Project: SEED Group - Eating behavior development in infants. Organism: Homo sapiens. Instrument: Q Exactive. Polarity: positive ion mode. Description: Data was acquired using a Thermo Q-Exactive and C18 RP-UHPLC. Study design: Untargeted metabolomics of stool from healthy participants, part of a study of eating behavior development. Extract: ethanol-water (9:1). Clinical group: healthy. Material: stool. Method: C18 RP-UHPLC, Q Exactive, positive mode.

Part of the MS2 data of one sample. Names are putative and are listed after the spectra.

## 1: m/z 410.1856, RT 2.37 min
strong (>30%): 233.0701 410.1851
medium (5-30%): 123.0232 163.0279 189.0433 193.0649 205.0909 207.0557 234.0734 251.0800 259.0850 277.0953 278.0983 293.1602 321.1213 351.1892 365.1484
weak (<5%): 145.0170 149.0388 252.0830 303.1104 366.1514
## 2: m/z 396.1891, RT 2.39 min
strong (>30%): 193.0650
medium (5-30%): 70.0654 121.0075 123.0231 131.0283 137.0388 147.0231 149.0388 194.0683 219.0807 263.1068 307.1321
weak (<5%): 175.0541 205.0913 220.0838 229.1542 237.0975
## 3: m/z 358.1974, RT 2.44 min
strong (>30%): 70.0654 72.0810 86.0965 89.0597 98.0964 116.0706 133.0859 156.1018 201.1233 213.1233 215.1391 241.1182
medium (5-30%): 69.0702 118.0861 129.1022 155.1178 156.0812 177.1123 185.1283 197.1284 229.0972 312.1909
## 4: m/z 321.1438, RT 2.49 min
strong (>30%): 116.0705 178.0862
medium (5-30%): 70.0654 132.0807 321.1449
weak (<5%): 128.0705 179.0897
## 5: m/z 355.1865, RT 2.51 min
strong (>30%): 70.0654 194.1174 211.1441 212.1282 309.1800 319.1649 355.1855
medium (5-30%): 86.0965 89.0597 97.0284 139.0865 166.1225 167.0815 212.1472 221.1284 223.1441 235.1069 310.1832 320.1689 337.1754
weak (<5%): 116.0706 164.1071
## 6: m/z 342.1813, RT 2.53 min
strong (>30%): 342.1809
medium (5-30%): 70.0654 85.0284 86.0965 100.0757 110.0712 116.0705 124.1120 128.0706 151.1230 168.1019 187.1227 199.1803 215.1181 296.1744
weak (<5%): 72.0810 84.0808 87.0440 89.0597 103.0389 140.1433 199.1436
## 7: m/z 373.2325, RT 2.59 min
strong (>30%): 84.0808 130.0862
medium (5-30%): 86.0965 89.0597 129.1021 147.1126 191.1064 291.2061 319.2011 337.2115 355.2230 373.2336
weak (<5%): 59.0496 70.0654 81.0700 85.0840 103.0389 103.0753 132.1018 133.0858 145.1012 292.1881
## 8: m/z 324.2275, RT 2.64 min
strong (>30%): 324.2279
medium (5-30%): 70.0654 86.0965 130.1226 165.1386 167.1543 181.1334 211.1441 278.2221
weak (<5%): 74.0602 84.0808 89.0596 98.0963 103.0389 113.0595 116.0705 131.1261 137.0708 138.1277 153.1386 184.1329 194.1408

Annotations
1 (410.1856): No annotation.
2 (396.1891): Unknown.
3 (358.1974): C16H28N3O6+; most likely C16H27N3O6 as [M+H]+. No structure assigned. Likely class: Carboxylic acids and derivatives. Estimated probability 0.98.
Peak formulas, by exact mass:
  312.1909 C15H26N3O4+ loss of CH2O2
  241.1182 C11H17N2O4+ loss of C5H11NO2
  229.0972 C13H13N2O2+ loss of C3H15NO4
  215.1391 C10H19N2O3+ loss of C6H9NO3
  213.1233 C10H17N2O3+ loss of C6H11NO3
  201.1233 C9H17N2O3+ loss of C7H11NO3
  197.1284 C10H17N2O2+ loss of C6H11NO4
  185.1283 C9H17N2O2+ loss of C7H11NO4
  177.1123 C8H17O4+ loss of C8H11N3O2
  156.1018 C8H14NO2+
  156.0812 C11H10N+
  155.1178 C8H15N2O+
  129.1022 C6H13N2O+
  118.0861 C5H12NO2+
  116.0706 C5H10NO2+
  98.0964 C6H12N+
  89.0597 C4H9O2+
  86.0965 C5H12N+
  72.0810 C4H10N+
  70.0654 C4H8N+
  69.0702 C5H9+
4 (321.1438): Level 3: related to the [M+H]+ ion of tyrosyl-proline, NC(Cc1ccc(O)cc1)C(=O)N1CCCC1C(=O)O, with +C2H2O (+42.0106 Da). So [M+H]+ of C16H20N2O5. The link is tentative.
Peak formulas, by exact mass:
  321.1449 precursor
  178.0862 C10H12NO2+ loss of C6H9NO3
  132.0807 C9H10N+ loss of C7H11NO5
  116.0705 C5H10NO2+
  70.0654 C4H8N+
5 (355.1865): C17H27N2O6+; most likely C17H26N2O6 as [M+H]+. No structure assigned. Estimated probability 0.83.
Candidates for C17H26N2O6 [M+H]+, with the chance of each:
  0.27 CC(C)CC1C(=O)N2CCCC2C2(O)OC(C(=O)O)(C(C)C)C(=O)N12
  0.73 none of these
Peak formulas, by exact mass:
  355.1855 precursor
  337.1754 C17H25N2O5+ loss of H2O
  319.1649 C17H23N2O4+ loss of 2 H2O
  309.1800 C16H25N2O4+ loss of CH2O2
  235.1069 C12H15N2O3+ loss of C5H12O3
  223.1441 C12H19N2O2+ loss of C5H8O4
  221.1284 C12H17N2O2+ loss of C5H10O4
  212.1282 C11H18NO3+ loss of C6H9NO3
  211.1441 C11H19N2O2+ loss of C6H8O4
  194.1174 C11H16NO2+ loss of C6H11NO4
  167.0815 C8H11N2O2+ loss of C9H16O4
  166.1225 C10H16NO+ loss of C7H11NO5
  164.1071 C10H14NO+ loss of C7H13NO5
  139.0865 C7H11N2O+
  116.0706 C5H10NO2+
  97.0284 C5H5O2+
  89.0597 C4H9O2+
  86.0965 C5H12N+
  70.0654 C4H8N+
6 (342.1813): Ion C19H24N3O3+; neutral C19H23N3O3, RDBE 10; structure open.
Peak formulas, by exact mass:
  342.1809 precursor
  296.1744 C18H22N3O+ loss of CH2O2
  215.1181 C13H15N2O+ loss of C6H9NO2
  199.1436 C10H19N2O2+ loss of C9H5NO
  187.1227 C12H15N2+ loss of C7H9NO3
  168.1019 C9H14NO2+ loss of C10H10N2O
  151.1230 C9H15N2+ loss of C10H9NO3
  140.1433 C9H18N+
  128.0706 C6H10NO2+
  124.1120 C8H14N+
  116.0705 C5H10NO2+
  110.0712 C5H8N3+
  103.0389 C4H7O3+
  100.0757 C5H10NO+
  87.0440 C4H7O2+
  86.0965 C5H12N+
  85.0284 C4H5O2+
  84.0808 C5H10N+
  72.0810 C4H10N+
  70.0654 C4H8N+
7 (373.2325): C18H33N2O6+; most likely C18H32N2O6 as [M+H]+. No structure assigned. Estimated probability 0.95.
Peak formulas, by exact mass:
  373.2336 precursor
  355.2230 C18H31N2O5+ loss of H2O
  337.2115 C18H29N2O4+ loss of 2 H2O
  319.2011 C18H27N2O3+ loss of 3 H2O
  291.2061 C17H27N2O2+ loss of CH6O4
  191.1064 C12H15O2+ loss of C6H18N2O4
  147.1126 C6H15N2O2+
  130.0862 C6H12NO2+
  129.1021 C6H13N2O+
  103.0753 C5H11O2+
  89.0597 C4H9O2+
  86.0965 C5H12N+
  84.0808 C5H10N+
  81.0700 C6H9+
  59.0496 C3H7O+
8 (324.2275): The ion is C17H30N3O3+. Estimated probability 0.96.
Peak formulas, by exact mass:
  324.2279 precursor
  278.2221 C16H28N3O+ loss of CH2O2
  211.1441 C11H19N2O2+ loss of C6H11NO
  184.1329 C10H18NO2+ loss of C7H12N2O
  181.1334 C10H17N2O+ loss of C7H13NO2
  167.1543 C10H19N2+ loss of C7H11NO3
  165.1386 C10H17N2+ loss of C7H13NO3
  153.1386 C9H17N2+ loss of C8H13NO3
  138.1277 C9H16N+ loss of C8H14N2O3
  137.0708 C7H9N2O+ loss of C10H21NO2
  130.1226 C7H16NO+ loss of C10H14N2O2
  116.0705 C5H10NO2+
  113.0595 C6H9O2+
  103.0389 C4H7O3+
  98.0963 C6H12N+
  86.0965 C5H12N+
  84.0808 C5H10N+
  74.0602 C3H8NO+
  70.0654 C4H8N+
